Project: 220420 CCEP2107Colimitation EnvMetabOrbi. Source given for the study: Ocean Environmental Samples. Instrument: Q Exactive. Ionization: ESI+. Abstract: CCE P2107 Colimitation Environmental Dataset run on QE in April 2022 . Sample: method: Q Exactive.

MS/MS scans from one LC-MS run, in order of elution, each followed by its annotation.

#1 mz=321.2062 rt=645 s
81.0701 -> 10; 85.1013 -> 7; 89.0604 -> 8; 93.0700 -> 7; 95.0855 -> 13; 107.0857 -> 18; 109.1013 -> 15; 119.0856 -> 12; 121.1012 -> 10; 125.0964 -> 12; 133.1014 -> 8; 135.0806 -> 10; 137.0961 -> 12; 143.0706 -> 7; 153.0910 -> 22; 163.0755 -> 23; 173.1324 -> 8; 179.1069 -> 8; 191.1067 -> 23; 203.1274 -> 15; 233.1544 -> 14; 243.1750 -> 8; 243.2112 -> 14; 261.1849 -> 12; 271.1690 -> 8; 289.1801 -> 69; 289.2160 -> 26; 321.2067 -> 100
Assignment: The ion is C19H29O4+. (p = 1.00).
Peak formulas, by exact mass: 81.0701 = C6H9+; 85.1013 = C6H13+; 93.0700 = C7H9+; 95.0855 = C7H11+; 107.0857 = C8H11+; 109.1013 = C8H13+; 119.0856 = C9H11+; 121.1012 = C9H13+; 125.0964 = C8H13O+; 135.0806 = C9H11O+; 137.0961 = C9H13O+; 143.0706 = C7H11O3+; 153.0910 = C9H13O2+; 163.0755 = C10H11O2+; 173.1324 = C13H17+; 179.1069 = C11H15O2+; 191.1067 = C12H15O2+; 203.1274 = C10H19O4+; 233.1544 = C15H21O2+ (loss of C4H8O2); 243.1750 = C17H23O+ (loss of C2H6O3); 243.2112 = C18H27+ (loss of CH2O4); 261.1849 = C17H25O2+ (loss of C2H4O2); 271.1690 = C18H23O2+ (loss of CH6O2); 289.1801 = C18H25O3+ (loss of CH4O); 321.2067 = C19H29O4+ precursor

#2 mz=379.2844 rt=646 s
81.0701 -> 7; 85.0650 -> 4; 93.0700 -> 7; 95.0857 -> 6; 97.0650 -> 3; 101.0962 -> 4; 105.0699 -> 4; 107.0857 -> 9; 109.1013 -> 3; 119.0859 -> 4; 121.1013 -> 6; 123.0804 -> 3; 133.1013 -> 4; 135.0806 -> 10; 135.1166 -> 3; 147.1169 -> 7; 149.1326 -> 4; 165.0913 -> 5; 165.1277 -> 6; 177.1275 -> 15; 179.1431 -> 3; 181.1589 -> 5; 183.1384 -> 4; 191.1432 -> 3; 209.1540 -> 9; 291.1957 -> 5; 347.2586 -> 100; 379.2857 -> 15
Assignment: The ion is C23H39O4+. (p = 0.99).
Peak formulas, by exact mass: 81.0701 = C6H9+; 85.0650 = C5H9O+; 93.0700 = C7H9+; 95.0857 = C7H11+; 101.0962 = C6H13O+; 107.0857 = C8H11+; 121.1013 = C9H13+; 135.0806 = C9H11O+; 147.1169 = C11H15+; 149.1326 = C11H17+; 165.0913 = C10H13O2+; 165.1277 = C11H17O+; 177.1275 = C12H17O+; 181.1589 = C12H21O+; 209.1540 = C13H21O2+; 291.1957 = C18H27O3+ (loss of C5H12O); 347.2586 = C22H35O3+ (loss of CH4O); 379.2857 = C23H39O4+ precursor

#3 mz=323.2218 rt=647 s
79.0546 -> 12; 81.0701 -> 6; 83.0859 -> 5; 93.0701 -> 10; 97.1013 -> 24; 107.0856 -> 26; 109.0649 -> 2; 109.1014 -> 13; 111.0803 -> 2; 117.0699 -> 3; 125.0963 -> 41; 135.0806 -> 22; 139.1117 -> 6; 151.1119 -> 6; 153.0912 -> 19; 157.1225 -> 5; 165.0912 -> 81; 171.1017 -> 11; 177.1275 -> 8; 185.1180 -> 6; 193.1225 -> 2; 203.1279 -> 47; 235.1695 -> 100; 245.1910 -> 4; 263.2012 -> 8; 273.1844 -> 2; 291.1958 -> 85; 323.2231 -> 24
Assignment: Likely formula C19H30O4 ([M+H]+, ion C19H31O4+). (p = 0.88).
Peak formulas, by exact mass: 79.0546 = C6H7+; 81.0701 = C6H9+; 83.0859 = C6H11+; 93.0701 = C7H9+; 97.1013 = C7H13+; 107.0856 = C8H11+; 109.1014 = C8H13+; 125.0963 = C8H13O+; 135.0806 = C9H11O+; 139.1117 = C9H15O+; 151.1119 = C10H15O+; 153.0912 = C9H13O2+; 157.1225 = C9H17O2+; 165.0912 = C10H13O2+; 171.1017 = C9H15O3+; 177.1275 = C12H17O+; 185.1180 = C10H17O3+; 203.1279 = C10H19O4+; 235.1695 = C15H23O2+ (loss of C4H8O2); 245.1910 = C17H25O+ (loss of C2H6O3); 263.2012 = C17H27O2+ (loss of C2H4O2); 291.1958 = C18H27O3+ (loss of CH4O); 323.2231 = C19H31O4+ precursor
